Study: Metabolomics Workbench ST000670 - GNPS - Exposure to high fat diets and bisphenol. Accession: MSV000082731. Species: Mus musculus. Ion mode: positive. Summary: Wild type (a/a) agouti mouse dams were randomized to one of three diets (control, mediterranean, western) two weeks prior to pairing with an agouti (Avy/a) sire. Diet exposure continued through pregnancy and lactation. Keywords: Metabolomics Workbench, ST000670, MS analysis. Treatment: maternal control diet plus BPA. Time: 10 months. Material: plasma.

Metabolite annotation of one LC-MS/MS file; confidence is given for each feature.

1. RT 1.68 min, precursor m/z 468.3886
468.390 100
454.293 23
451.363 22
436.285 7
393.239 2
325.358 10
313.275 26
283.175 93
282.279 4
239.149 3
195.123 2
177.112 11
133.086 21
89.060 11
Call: C24H54NO7+; most likely C24H50O7 as [M+NH4]+. No structure assigned. Confidence 0.94.
Annotated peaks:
- 283.175: C12H27O7+
- 451.363: C24H51O7+ (loss of NH3)
- 468.390: precursor
Candidates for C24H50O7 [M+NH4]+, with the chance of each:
- 0.45 Hexaethylene glycol monododecyl ether, CCCCCCCCCCCCOCCOCCOCCOCCOCCOCCO
- 0.04 CCCCCCCCCCC(C)OCCOCCOCCOCCOCCOCCO (in silico)
- 0.03 CCCCCCCC(CCCC)OCCOCCOCCOCCOCCOCCO
- 0.48 something else

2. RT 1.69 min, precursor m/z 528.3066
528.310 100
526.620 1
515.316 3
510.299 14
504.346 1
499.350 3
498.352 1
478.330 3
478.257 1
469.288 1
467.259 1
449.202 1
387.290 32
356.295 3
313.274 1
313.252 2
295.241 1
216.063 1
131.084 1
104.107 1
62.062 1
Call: lysophosphatidylethanolamine; LPE 22:5; C27H46NO7P; [M+H]+.
Annotated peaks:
- 313.252: C22H33O+
- 356.295: C24H38NO+
- 387.290: C25H39O3+
- 510.299: C27H45NO6P+ (loss of H2O)
- 528.310: precursor

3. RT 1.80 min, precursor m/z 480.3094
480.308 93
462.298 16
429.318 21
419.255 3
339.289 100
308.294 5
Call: [M+H]+ of LPE 18:1, C23H46NO7P (rule-based lipid annotation). The chain is known only by its carbons and double bonds.
Annotated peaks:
- 308.294: C20H38NO+
- 339.289: C21H39O3+
- 462.298: C23H45NO6P+ (loss of H2O)
- 480.308: precursor

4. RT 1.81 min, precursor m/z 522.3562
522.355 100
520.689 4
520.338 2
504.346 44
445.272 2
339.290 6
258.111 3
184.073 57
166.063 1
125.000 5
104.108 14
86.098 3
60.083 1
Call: Level 3: LPC 18:1 | C26H52NO7P | [M+H]+. The chain is known only by its carbons and double bonds.
Annotated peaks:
- 104.108: C5H14NO+
- 125.000: C2H6O4P+
- 184.073: C5H15NO4P+
- 258.111: C8H21NO6P+
- 339.290: C21H39O3+
- 445.272: C23H42O6P+ (loss of C3H11NO)
- 504.346: C26H51NO6P+ (loss of H2O)
- 522.355: precursor

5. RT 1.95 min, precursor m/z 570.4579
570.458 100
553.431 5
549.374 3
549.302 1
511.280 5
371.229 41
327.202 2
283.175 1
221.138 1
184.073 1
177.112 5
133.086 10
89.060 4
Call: C29H64NO9+; most likely C29H60O9 as [M+NH4]+. No structure assigned. Confidence 0.96.
Annotated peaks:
- 89.060: C4H9O2+
- 133.086: C6H13O3+
- 177.112: C8H17O4+
- 327.202: C14H31O8+
- 371.229: C16H35O9+
- 553.431: C29H61O9+ (loss of NH3)
- 570.458: precursor
Candidates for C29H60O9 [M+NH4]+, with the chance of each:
- 0.23 CCCCCCCCCCCC(C)OCCOCCOCCOCCOCCOCCOCCOCCO
- 0.06 CCCCCCCCCCCCCOCCOCCOCCOCCOCCOCCOCCOCCO
- 0.03 CCCCCCC(CCCCCC)OCCOCCOCCOCCOCCOCCOCCOCCO (in silico)
- 0.68 something else

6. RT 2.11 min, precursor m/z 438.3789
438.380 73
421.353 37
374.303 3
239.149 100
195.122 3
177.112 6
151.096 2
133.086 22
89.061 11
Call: C23H52NO6+; most likely C23H48O6 as [M+NH4]+. No structure assigned. Class: Organooxygen compounds. Confidence 0.98.
Annotated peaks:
- 239.149: C10H23O6+
- 421.353: C23H49O6+ (loss of NH3)
- 438.380: precursor
Candidates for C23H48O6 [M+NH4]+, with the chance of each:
- 0.20 2-[2-[2-[2-(2-tridecoxyethoxy)ethoxy]ethoxy]ethoxy]ethanol, CCCCCCCCCCCCCOCCOCCOCCOCCOCCO
- 0.08 CCCCCCCCCCCC(C)OCCOCCOCCOCCOCCO (in silico)
- 0.03 CC(C)CC(C)CCCC(C)CCOCCOCCOCCOCCOCCO
- 0.69 something else

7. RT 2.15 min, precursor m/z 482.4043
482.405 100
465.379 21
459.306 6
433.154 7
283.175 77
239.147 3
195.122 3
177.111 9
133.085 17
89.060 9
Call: C25H56NO7+; most likely C25H52O7 as [M+NH4]+. No structure assigned. Class: Organooxygen compounds. Confidence 0.94.
Annotated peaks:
- 283.175: C12H27O7+
- 465.379: C25H53O7+ (loss of NH3)
- 482.405: precursor
Candidates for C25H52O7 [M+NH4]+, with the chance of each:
- 0.22 CCCCCCCCCCCCCOCCOCCOCCOCCOCCOCCO
- 0.10 CCCCCCCCCCCC(C)OCCOCCOCCOCCOCCOCCO (in silico)
- 0.68 something else

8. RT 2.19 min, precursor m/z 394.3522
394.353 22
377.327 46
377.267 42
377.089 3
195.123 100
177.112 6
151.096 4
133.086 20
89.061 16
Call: C21H48NO5+; most likely C21H44O5 as [M+NH4]+. No structure assigned. Confidence 0.94.
Annotated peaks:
- 195.123: C8H19O5+
- 377.327: C21H45O5+ (loss of NH3)
- 394.353: precursor
Candidates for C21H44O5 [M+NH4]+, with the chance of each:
- 0.30 2-[2-[2-(2-tridecoxyethoxy)ethoxy]ethoxy]ethanol, CCCCCCCCCCCCCOCCOCCOCCOCCO
- 0.06 2-[2-[2-[2-(11-methyldodecoxy)ethoxy]ethoxy]ethoxy]ethanol, CC(C)CCCCCCCCCCOCCOCCOCCOCCO
- 0.03 CCCCCCC(C)CCCCCOCCOCCOCCOCCO (in silico)
- 0.61 something else

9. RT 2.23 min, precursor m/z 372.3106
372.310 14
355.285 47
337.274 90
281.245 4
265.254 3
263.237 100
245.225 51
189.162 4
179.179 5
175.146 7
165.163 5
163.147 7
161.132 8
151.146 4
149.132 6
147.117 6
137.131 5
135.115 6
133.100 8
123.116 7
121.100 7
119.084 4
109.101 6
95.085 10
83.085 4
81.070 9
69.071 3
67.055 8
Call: [M+NH4]+ of MG 18:2, C21H38O4. Confidence 0.96.
Annotated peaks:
- 67.055: C5H7+
- 81.070: C6H9+
- 95.085: C7H11+
- 109.101: C8H13+
- 121.100: C9H13+
- 123.116: C9H15+
- 133.100: C10H13+
- 147.117: C11H15+
- 149.132: C11H17+
- 161.132: C12H17+
- 163.147: C12H19+
- 165.163: C12H21+
- 179.179: C13H23+
- 245.225: C18H29+
- 263.237: C18H31O+
- 337.274: C21H37O3+ (loss of H2O + NH3)
- 355.285: C21H39O4+ (loss of NH3)
- 372.310: precursor

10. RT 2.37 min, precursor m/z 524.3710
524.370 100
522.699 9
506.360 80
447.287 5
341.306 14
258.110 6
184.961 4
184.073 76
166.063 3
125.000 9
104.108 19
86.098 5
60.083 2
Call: [M+H]+ of LPC 18:0, C26H54NO7P (rule-based lipid annotation). The spectrum gives chain length, not branching or attachment site.
Annotated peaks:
- 86.098: C5H12N+
- 104.108: C5H14NO+
- 125.000: C2H6O4P+
- 184.073: C5H15NO4P+
- 258.110: C8H21NO6P+
- 341.306: C21H41O3+
- 447.287: C23H44O6P+ (loss of C3H11NO)
- 506.360: C26H53NO6P+ (loss of H2O)
- 524.370: precursor

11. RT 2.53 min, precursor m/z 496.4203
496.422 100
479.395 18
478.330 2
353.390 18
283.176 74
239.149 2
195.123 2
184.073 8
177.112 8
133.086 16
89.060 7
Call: C26H58NO7+; most likely C26H54O7 as [M+NH4]+. No structure assigned. Class: Organooxygen compounds. Confidence 0.98.
Annotated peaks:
- 283.176: C12H27O7+
- 479.395: C26H55O7+ (loss of NH3)
- 496.422: precursor
Candidates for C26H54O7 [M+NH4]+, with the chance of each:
- 0.30 3,6,9,12,15,18-Hexaoxadotriacontan-1-ol, CCCCCCCCCCCCCCOCCOCCOCCOCCOCCOCCO
- 0.07 CCCCCCCCCCCCC(C)OCCOCCOCCOCCOCCOCCO (in silico)
- 0.63 something else

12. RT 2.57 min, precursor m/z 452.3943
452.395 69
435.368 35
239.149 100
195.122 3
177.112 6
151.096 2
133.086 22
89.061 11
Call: C24H54NO6+; most likely C24H50O6 as [M+NH4]+. No structure assigned. Class: Organooxygen compounds. Confidence 0.98.
Annotated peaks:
- 239.149: C10H23O6+
- 435.368: C24H51O6+ (loss of NH3)
- 452.395: precursor
Candidates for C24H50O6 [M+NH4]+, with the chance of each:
- 0.43 CCCCCCCCCCCCCCOCCOCCOCCOCCOCCO
- 0.05 CCCCCCCCCCCCC(C)OCCOCCOCCOCCOCCO (in silico)
- 0.52 something else

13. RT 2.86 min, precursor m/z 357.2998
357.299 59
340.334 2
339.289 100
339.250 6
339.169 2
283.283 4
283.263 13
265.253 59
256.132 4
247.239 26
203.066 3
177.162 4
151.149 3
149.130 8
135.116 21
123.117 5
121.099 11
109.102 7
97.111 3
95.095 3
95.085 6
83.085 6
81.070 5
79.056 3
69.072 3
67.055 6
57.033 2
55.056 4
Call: Tentative: MG 18:1 (C21H40O4, [M+H]+).
Annotated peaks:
- 81.070: C6H9+
- 83.085: C6H11+
- 95.085: C7H11+
- 109.102: C8H13+
- 123.117: C9H15+
- 135.116: C10H15+
- 151.149: C11H19+
- 265.253: C18H33O+ (loss of C3H8O3)
- 283.263: C18H35O2+ (loss of C3H6O2)
- 339.289: C21H39O3+ (loss of H2O)
- 357.299: precursor

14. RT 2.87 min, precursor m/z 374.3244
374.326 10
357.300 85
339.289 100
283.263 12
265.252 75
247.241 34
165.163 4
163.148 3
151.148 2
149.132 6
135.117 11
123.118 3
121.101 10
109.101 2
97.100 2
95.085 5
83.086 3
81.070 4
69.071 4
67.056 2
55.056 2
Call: [M+NH4]+ of MG 18:1, C21H40O4. Confidence 0.91.
Annotated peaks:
- 69.071: C5H9+
- 95.085: C7H11+
- 121.101: C9H13+
- 135.117: C10H15+
- 149.132: C11H17+
- 247.241: C18H31+
- 265.252: C18H33O+
- 283.263: C18H35O2+ (loss of C3H9NO2)
- 339.289: C21H39O3+ (loss of H2O + NH3)
- 357.300: C21H41O4+ (loss of NH3)
- 374.326: precursor

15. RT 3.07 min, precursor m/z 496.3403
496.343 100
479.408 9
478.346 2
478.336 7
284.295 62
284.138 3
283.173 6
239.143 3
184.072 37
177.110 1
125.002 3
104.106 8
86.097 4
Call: Lipid: LPC 16:0 (C24H50NO7P, [M+H]+).
Annotated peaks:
- 86.097: C5H12N+
- 104.106: C5H14NO+
- 184.072: C9H12O4+•
- 239.143: C17H19O+
- 284.295: C18H38NO+
- 496.343: precursor

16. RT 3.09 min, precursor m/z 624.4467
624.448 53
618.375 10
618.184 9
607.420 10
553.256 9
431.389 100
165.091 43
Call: C35H62NO8+; most likely C35H58O8 as [M+NH4]+. No structure assigned. Class: Prenol lipids. Confidence 0.98.
Annotated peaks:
- 165.091: C10H13O2+
- 431.389: C29H51O2+
- 607.420: C35H59O8+ (loss of NH3)
- 624.448: precursor
Candidates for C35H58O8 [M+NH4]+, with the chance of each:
- 0.23 Cc1c(C)c2c(c(C)c1OC1OC(C(=O)O)C(O)C(O)C1O)CCC(C)(CCCC(C)CCCC(C)CCCC(C)C)O2 (in silico)
- 0.77 something else

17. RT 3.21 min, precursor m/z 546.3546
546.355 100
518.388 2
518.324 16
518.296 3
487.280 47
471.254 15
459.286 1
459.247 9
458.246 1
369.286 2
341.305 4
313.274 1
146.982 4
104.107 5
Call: C26H54NNaO7P+; most likely C26H54NO7P as [M+Na]+. No structure assigned. Class: Glycerophospholipids. Confidence 0.98.
Annotated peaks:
- 104.107: C5H14NO+
- 146.982: C2H5NaO4P+
- 341.305: C21H41O3+
- 459.247: C21H41NaO7P+ (loss of C5H13N)
- 487.280: C23H45NaO7P+ (loss of C3H9N)
- 518.324: C24H50NNaO7P+ (loss of C2H4)
- 546.355: precursor

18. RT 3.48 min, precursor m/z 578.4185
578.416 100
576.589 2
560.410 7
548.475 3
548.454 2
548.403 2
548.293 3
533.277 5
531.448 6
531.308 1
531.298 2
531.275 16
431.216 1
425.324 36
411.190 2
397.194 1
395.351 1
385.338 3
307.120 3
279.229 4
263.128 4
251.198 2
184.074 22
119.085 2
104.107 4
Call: LPC 22:1, C30H60NO7P, [M+H]+; lysophosphatidylcholine by its class-specific fragments. The chain is known only by its carbons and double bonds.
Annotated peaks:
- 104.107: C5H14NO+
- 119.085: C9H11+
- 184.074: C5H15NO4P+
- 263.128: C15H19O4+
- 560.410: C30H59NO6P+ (loss of H2O)
- 578.416: precursor

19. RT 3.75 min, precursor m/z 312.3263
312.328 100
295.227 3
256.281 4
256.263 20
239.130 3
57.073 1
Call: The ion is C20H42NO+. Confidence 0.97.
Annotated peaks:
- 256.263: C16H34NO+ (loss of C4H8)
- 312.328: precursor
Candidates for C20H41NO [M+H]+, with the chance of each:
- 0.30 N-tert-butylhexadecanamide, CCCCCCCCCCCCCCCC(=O)NC(C)(C)C
- 0.11 Palmitamide, N-isobutyl-, CCCCCCCCCCCCCCCC(=O)NCC(C)C
- 0.59 something else

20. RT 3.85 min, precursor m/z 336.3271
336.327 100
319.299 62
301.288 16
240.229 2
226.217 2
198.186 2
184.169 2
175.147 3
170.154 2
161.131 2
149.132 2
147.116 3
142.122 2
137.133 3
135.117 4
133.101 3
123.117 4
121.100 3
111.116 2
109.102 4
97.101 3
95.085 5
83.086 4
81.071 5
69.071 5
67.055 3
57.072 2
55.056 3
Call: The ion is C22H42NO+. Confidence 0.91.
Annotated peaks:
- 67.055: C5H7+
- 69.071: C5H9+
- 81.071: C6H9+
- 83.086: C6H11+
- 95.085: C7H11+
- 97.101: C7H13+
- 109.102: C8H13+
- 121.100: C9H13+
- 123.117: C9H15+
- 133.101: C10H13+
- 135.117: C10H15+
- 137.133: C10H17+
- 147.116: C11H15+
- 301.288: C22H37+ (loss of H2O + NH3)
- 319.299: C22H39O+ (loss of NH3)
- 336.327: precursor

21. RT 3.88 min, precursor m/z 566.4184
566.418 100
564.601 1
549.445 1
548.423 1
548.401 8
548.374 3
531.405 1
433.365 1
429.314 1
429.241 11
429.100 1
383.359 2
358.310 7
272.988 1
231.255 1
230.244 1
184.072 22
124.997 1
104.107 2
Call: Lipid: LPC 21:0 (C29H60NO7P, [M+H]+). The spectrum gives chain length, not branching or attachment site.
Annotated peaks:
- 104.107: C5H14NO+
- 184.072: C5H15NO4P+
- 566.418: precursor

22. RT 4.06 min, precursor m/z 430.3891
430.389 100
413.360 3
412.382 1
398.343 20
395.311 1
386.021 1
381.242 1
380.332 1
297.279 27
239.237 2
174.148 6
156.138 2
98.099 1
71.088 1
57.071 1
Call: C25H52NO4+; most likely C25H51NO4 as [M+H]+. No structure assigned. Class: Fatty Acyls. Confidence 0.93.
Annotated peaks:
- 156.138: C9H18NO+
- 174.148: C9H20NO2+
- 239.237: C16H31O+
- 297.279: C19H37O2+
- 413.360: C25H49O4+ (loss of NH3)
- 430.389: precursor
